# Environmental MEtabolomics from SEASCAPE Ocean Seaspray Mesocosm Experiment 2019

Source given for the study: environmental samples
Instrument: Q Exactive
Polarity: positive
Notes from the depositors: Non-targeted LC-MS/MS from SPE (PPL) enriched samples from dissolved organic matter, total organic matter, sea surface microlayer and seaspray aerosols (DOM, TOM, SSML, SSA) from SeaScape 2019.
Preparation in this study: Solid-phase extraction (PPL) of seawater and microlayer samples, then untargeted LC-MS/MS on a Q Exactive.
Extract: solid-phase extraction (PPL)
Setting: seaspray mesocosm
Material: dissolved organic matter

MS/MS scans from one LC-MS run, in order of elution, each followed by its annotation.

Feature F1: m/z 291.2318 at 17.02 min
95.085 (5, C7H11+), 109.101 (3, C8H13+), 121.065 (3, C8H9O+), 137.133 (5, C10H17+), 139.075 (3, C8H11O2+), 147.117 (5, C11H15+), 149.096 (8, C10H13O+), 163.112 (3, C11H15O+), 165.127 (51, C11H17O+), 191.143 (8, C13H19O+), 235.169 (4, C15H23O2+), 255.211 (12, C19H27+), 273.222 (12, C19H29O+), 291.232 (100, C19H31O2+ precursor)
Result: Ion C19H31O2+, likely [M+H]+ of C19H30O2; structure open.

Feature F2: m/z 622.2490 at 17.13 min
117.054 (49, C5H9O3+), 149.023 (100, C8H5O3+), 163.039 (36, C9H7O3+), 193.050 (65, C10H9O4+), 217.086 (50, C13H13O3+), 255.086 (18, C12H15O6+), 261.112 (15, C15H17O4+), 283.082 (17, C13H15O7+), 323.148 (21, C17H23O6+), 341.066 (33), 351.143 (14, C18H23O7+), 385.091 (25, C20H17O8+), 415.138 (20, C22H23O8+), 471.165 (12, C25H27O9+)
Result: Ion C30H40NO13+, likely [M+NH4]+ of C30H36O13; structure open. Class: Carboxylic acids and derivatives.

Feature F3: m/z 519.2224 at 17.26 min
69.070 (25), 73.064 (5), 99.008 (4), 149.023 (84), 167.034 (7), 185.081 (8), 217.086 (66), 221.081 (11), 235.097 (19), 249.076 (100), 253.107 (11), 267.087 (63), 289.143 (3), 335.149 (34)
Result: No confident match or formula.

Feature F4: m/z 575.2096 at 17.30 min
69.070 (12, C5H9+), 135.080 (4, C9H11O+), 149.023 (34, C8H5O3+), 157.047 (10, C5H10NaO4+), 167.034 (17, C8H7O4+), 217.086 (28, C13H13O3+), 235.096 (8, C13H15O4+), 253.107 (70, C13H17O5+), 255.047 (46, C9H12NaO7+), 257.079 (9), 321.170 (92, C18H25O5+), 459.161 (11, C22H28NaO9+), 489.137 (19, C22H26NaO11+), 575.209 (100, C27H36NaO12+ precursor)
Result: Ion C27H36NaO12+, likely [M+Na]+ of C27H36O12; structure open.

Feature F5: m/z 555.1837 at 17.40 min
149.023 (9, C8H5O3+), 171.006 (10), 217.087 (3), 235.096 (6, C13H15O4+), 257.079 (18, C13H14NaO4+), 309.181 (5), 321.096 (7, C16H17O7+), 350.908 (3), 367.175 (3, C19H27O7+), 389.157 (6, C19H26NaO7+), 410.096 (4), 523.158 (51, C26H28NaO10+), 524.159 (5), 555.184 (100, C27H32NaO11+ precursor)
Result: Ion C27H32NaO11+, likely [M+Na]+ of C27H32O11; structure open.

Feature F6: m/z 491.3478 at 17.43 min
100.039 (7, C4H6NO2+), 100.112 (31, C6H14N+), 163.112 (9, C11H15O+), 182.118 (44, C10H16NO2+), 199.144 (100, C10H19N2O2+), 200.128 (30, C10H18NO3+), 219.174 (14, C15H23O+), 221.045 (10, C11H9O5+), 231.170 (68, C11H23N2O3+), 248.165 (39, C15H22NO2+), 304.227 (49, C19H30NO2+), 321.254 (10, C19H33N2O2+), 347.197 (43, C19H27N2O4+), 403.259 (47, C23H35N2O4+)
Result: Ion C28H47N2O5+, likely [M+H]+ of C28H46N2O5; structure open.
Structure candidates for C28H46N2O5 [M+H]+, most likely first: COC(=O)CCC(=O)NCCCCCCNC(=O)CCc1cc(C(C)(C)C)c(O)c(C(C)(C)C)c1 (in silico), p=0.13; other, p=0.87

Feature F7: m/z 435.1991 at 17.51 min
169.120 (3, C8H18NaO2+), 171.005 (33), 172.009 (2), 215.032 (2, C10H8NaO4+), 289.069 (3, C13H14NaO6+), 338.045 (1), 403.173 (8, C20H28NaO7+), 404.176 (2), 435.199 (100, C21H32NaO8+ precursor)
Result: Ion C21H32NaO8+, likely [M+Na]+ of C21H32O8; structure open. Class: Benzene and substituted derivatives.

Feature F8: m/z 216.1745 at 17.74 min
132.081 (3, C9H10N+), 158.096 (2, C11H12N+), 160.111 (1), 173.120 (1), 174.128 (24, C12H16N+), 216.175 (100, C15H22N+ precursor)
Result: Ion formula C15H22N+; adduct and structure open.

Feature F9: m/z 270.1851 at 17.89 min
107.085 (3, C8H11+), 134.096 (4, C9H12N+), 135.080 (6, C9H11O+), 135.117 (21, C10H15+), 148.111 (2, C10H14N+), 149.133 (5, C11H17+), 159.117 (12, C12H15+), 177.127 (12, C12H17O+), 196.111 (3, C14H14N+), 210.127 (2, C15H16N+), 214.122 (21, C14H16NO+), 238.121 (2), 252.173 (3, C18H22N+), 270.184 (100, C18H24NO+ precursor)
Result: Ion C18H24NO+, likely [M+H]+ of C18H23NO; structure open.

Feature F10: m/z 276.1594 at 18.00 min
202.123 (3, C13H16NO+), 220.096 (2, C12H14NO3+), 244.134 (1, C15H18NO2+), 260.130 (1), 261.134 (1), 276.160 (100, C16H22NO3+ precursor)
Result: Ion formula C16H22NO3+; adduct and structure open.

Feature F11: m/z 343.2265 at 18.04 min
81.070 (10, C6H9+), 114.055 (3), 121.101 (2, C9H13+), 133.101 (5, C10H13+), 157.101 (3, C12H13+), 197.135 (3), 207.138 (4, C13H19O2+), 251.180 (3, C19H23+), 297.219 (3), 313.170 (3), 325.122 (4), 325.216 (5, C22H29O2+), 327.187 (4), 343.227 (100, C22H31O3+ precursor)
Result: Ion formula C22H31O3+; adduct and structure open.

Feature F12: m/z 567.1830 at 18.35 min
73.065 (10, C4H9O+), 145.085 (7, C7H13O3+), 149.022 (7, C8H5O3+), 167.068 (19, C7H12NaO3+), 171.005 (12), 235.096 (7, C13H15O4+), 257.077 (16, C13H14NaO4+), 277.139 (6), 305.156 (6), 333.093 (7, C15H18NaO7+), 401.157 (8, C20H26NaO7+), 423.105 (34, C21H20NaO8+), 531.332 (11), 567.183 (100, C28H32NaO11+ precursor)
Result: Ion C28H32NaO11+, likely [M+Na]+ of C28H32O11; structure open. Class: Benzene and substituted derivatives.

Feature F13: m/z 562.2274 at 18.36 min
73.065 (100, C4H9O+), 87.044 (15, C4H7O2+), 145.086 (36, C7H13O3+), 149.023 (57, C8H5O3+), 163.038 (8, C9H7O3+), 182.826 (3), 189.053 (4), 217.084 (6), 221.080 (6, C12H13O4+), 235.096 (12, C13H15O4+), 383.110 (11), 401.121 (10)
Result: Ion C28H36NO11+, likely [M+NH4]+ of C28H32O11; structure open.

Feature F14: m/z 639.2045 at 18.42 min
149.024 (6), 217.086 (13, C13H13O3+), 249.076 (7, C13H13O5+), 257.078 (15, C13H14NaO4+), 283.081 (6, C13H15O7+), 305.063 (12, C13H14NaO7+), 335.148 (8, C18H23O6+), 351.144 (11, C18H23O7+), 373.127 (12, C20H21O7+), 523.155 (7, C26H28NaO10+), 539.152 (42, C26H28NaO11+), 540.153 (11), 567.218 (7, C29H36NaO10+), 639.204 (100, C31H36NaO13+ precursor)
Result: Ion C31H36NaO13+, likely [M+Na]+ of C31H36O13; structure open.

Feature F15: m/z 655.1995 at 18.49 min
149.023 (11, C8H5O3+), 163.039 (14, C9H7O3+), 217.086 (31, C13H13O3+), 283.081 (25, C13H15O7+), 305.063 (26, C13H14NaO7+), 351.144 (36, C18H23O7+), 352.148 (6), 373.125 (19, C18H22NaO7+), 451.301 (10), 452.307 (20), 453.305 (8), 539.150 (29, C26H28NaO11+), 540.153 (8), 655.198 (100, C31H36NaO14+ precursor)
Result: Ion C31H36NaO14+, likely [M+Na]+ of C31H36O14; structure open.

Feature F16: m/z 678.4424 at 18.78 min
57.070 (10, C4H9+), 87.044 (33, C4H7O2+), 89.060 (17, C4H9O2+), 103.039 (100, C4H7O3+), 121.065 (19, C8H9O+), 131.070 (10, C6H11O3+), 133.086 (12, C6H13O3+), 135.080 (5, C9H11O+), 147.065 (8, C6H11O4+), 147.081 (17, C10H11O+), 149.096 (6, C10H13O+), 165.091 (12, C10H13O2+), 233.190 (47, C16H25O+), 277.216 (33, C18H29O2+)
Result: Ion C34H64NO12+, likely [M+NH4]+ of C34H60O12; structure open.
Structure candidates for C34H60O12 [M+NH4]+, most likely first: CC(C)(C)CC(C)(C)c1ccc(OCCOCCOCCOCCOCCOCCOCCOCCOCCOCC(=O)O)cc1 (in silico), p=0.13; CCCCCCCCc1ccc(OCCOCCOCCOCCOCCOCCOCCOCCOCCOCC(=O)O)cc1, p=0.09; other, p=0.78

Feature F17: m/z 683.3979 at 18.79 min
84.870 (1), 162.966 (1), 182.161 (1), 186.222 (6), 232.079 (1), 257.100 (2, C10H18NaO6+), 259.169 (1, C17H23O2+), 263.008 (1), 521.083 (1), 525.578 (1), 584.859 (1), 625.390 (16, C32H58NaO10+), 626.394 (4), 683.398 (100, C34H60NaO12+ precursor)
Result: Ion C34H60NaO12+, likely [M+Na]+ of C34H60O12; structure open. Another ion of the same compound would help confirm this.

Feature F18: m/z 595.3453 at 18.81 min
185.042 (1, C6H10NaO5+), 199.095 (1), 271.152 (1), 345.152 (1, C14H26NaO8+), 537.340 (14, C28H50NaO8+), 538.343 (4), 595.345 (100, C30H52NaO10+ precursor)
Result: Ion C30H52NaO10+, likely [M+Na]+ of C30H52O10; structure open.
Structure candidates for C30H52O10 [M+Na]+, most likely first: CCCCCCCCc1ccc(OCCOCCOCCOCCOCCOCCOCCOCC(=O)O)cc1, p=0.34; CC(C)(C)CC(C)(C)c1ccc(OCCOCCOCCOCCOCCOCCOCCOCC(=O)O)cc1 (in silico), p=0.10; other, p=0.56

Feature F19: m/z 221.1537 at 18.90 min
107.086 (5, C8H11+), 119.086 (3, C9H11+), 147.081 (3, C10H11O+), 153.091 (17, C9H13O2+), 161.133 (3, C12H17+), 163.112 (3, C11H15O+), 165.091 (24, C10H13O2+), 179.143 (5, C12H19O+), 185.133 (3, C14H17+), 193.159 (26, C13H21O+), 203.143 (9, C14H19O+), 211.055 (3), 215.050 (4), 221.153 (100, C14H21O2+ precursor)
Result: Ion formula C14H21O2+; adduct and structure open.

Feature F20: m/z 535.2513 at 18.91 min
107.084 (2, C8H11+), 193.122 (2, C12H17O2+), 389.120 (14, C18H22NaO8+), 435.198 (13, C21H32NaO8+), 503.223 (8, C25H36NaO9+), 535.251 (100, C26H40NaO10+ precursor)
Result: Ion formula C26H40NaO10+; adduct and structure open.

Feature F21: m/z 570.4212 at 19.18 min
87.044 (28, C4H7O2+), 89.060 (58, C4H9O2+), 103.039 (100, C4H7O3+), 103.075 (5, C5H11O2+), 107.070 (6, C4H11O3+), 121.086 (3), 131.070 (15, C6H11O3+), 133.086 (49, C6H13O3+), 147.065 (10, C6H11O4+), 163.097 (4, C7H15O4+), 175.096 (6, C8H15O4+), 177.112 (8, C8H17O4+), 227.201 (15, C14H27O2+)
Result: Ion C28H60NO10+, likely [M+NH4]+ of C28H56O10; structure open. Class: Carboxylic acids and derivatives.
Structure candidates for C28H56O10 [M+NH4]+, most likely first: CCCCCCCCCCCCOC(=O)COCCOCCOCCOCCOCCOCCOCCO (in silico), p=0.12; CCCCCCCCCCCCOCCOCCOCCOCCOCCOCCOCCOCC(=O)O, p=0.05; other, p=0.83

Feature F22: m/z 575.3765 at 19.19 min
349.184 (9, C16H29O8+), 407.189 (53, C16H32NaO10+), 408.193 (8), 517.372 (15), 518.376 (4), 575.377 (100, C28H56NaO10+ precursor)
Result: Ion C28H56NaO10+, likely [M+Na]+ of C28H56O10; structure open. Class: Carboxylic acids and derivatives.
Structure candidates for C28H56O10 [M+Na]+, most likely first: CCCCCCCCCCCCOCCOCCOCCOCCOCCOCCOCCOCC(=O)O, p=0.45; CCCCCCCCCCCCOC(=O)COCCOCCOCCOCCOCCOCCOCCO (in silico), p=0.05; other, p=0.50

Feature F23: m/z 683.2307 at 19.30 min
73.064 (5, C4H9O+), 167.067 (5, C7H12NaO3+), 186.220 (4), 217.085 (4, C13H13O3+), 257.076 (5), 283.080 (5), 305.061 (8), 333.093 (5, C15H18NaO7+), 351.141 (7, C16H24NaO7+), 373.123 (5), 379.172 (6, C18H28NaO7+), 539.152 (100, C26H28NaO11+), 540.155 (6), 683.232 (32, C33H40NaO14+ precursor)
Result: Ion C33H40NaO14+, likely [M+Na]+ of C33H40O14; structure open.

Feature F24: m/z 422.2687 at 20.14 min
158.096 (45, C11H12N+), 173.120 (16, C12H15N+•), 175.112 (24, C12H15O+), 277.147 (7), 292.170 (100, C20H22NO+), 293.178 (58, C20H23NO+•), 318.223 (14), 320.202 (41), 325.165 (15), 334.181 (20, C22H24NO2+), 335.225 (30, C23H29NO+•), 348.232 (10, C24H30NO+), 366.207 (35, C23H28NO3+), 422.269 (42, C27H36NO3+ precursor)
Result: Ion formula C27H36NO3+; adduct and structure open.

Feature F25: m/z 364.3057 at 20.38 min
59.049 (4), 85.101 (3), 87.044 (5, C4H7O2+), 89.059 (5), 103.039 (3), 107.070 (10, C4H11O3+), 117.054 (100, C5H9O3+), 179.091 (6, C7H15O5+)
Result: Ion formula C19H42NO5+; adduct and structure open.

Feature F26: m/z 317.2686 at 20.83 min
57.070 (29, C4H9+), 71.086 (43, C5H11+), 85.101 (31, C6H13+), 87.044 (24, C4H7O2+), 95.085 (17, C7H11+), 101.059 (20, C5H9O2+), 103.039 (37, C4H7O3+), 117.055 (100, C5H9O3+), 129.054 (23, C6H9O3+), 135.065 (14, C5H11O4+), 175.111 (17), 187.149 (15), 215.142 (13), 271.203 (16)
Result: Ion C18H37O4+, likely [M+H]+ of C18H36O4; structure open.

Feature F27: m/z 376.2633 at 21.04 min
277.146 (38, C19H19NO+•), 304.170 (30, C21H22NO+), 306.186 (5), 309.137 (8), 318.186 (7, C22H24NO+), 319.193 (100, C22H25NO+•), 320.201 (35, C22H26NO+), 344.238 (7), 346.217 (51, C24H28NO+), 348.269 (4), 351.183 (35), 360.232 (5, C25H30NO+), 361.240 (81, C25H31NO+•), 376.264 (99, C26H34NO+ precursor)
Result: Ion formula C26H34NO+; adduct and structure open.

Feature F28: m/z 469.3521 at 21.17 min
57.070 (13, C4H9+), 69.070 (19, C5H9+), 71.085 (20, C5H11+), 81.070 (26, C6H9+), 83.085 (100, C6H11+), 85.101 (22, C6H13+), 95.085 (36, C7H11+), 109.101 (22, C8H13+), 111.080 (54, C7H11O+), 129.091 (17, C7H13O2+), 135.117 (13, C10H15+), 139.075 (14, C8H11O2+), 157.086 (31, C8H13O3+), 175.096 (47, C8H15O4+)
Result: Ion formula probably C27H49O6+.
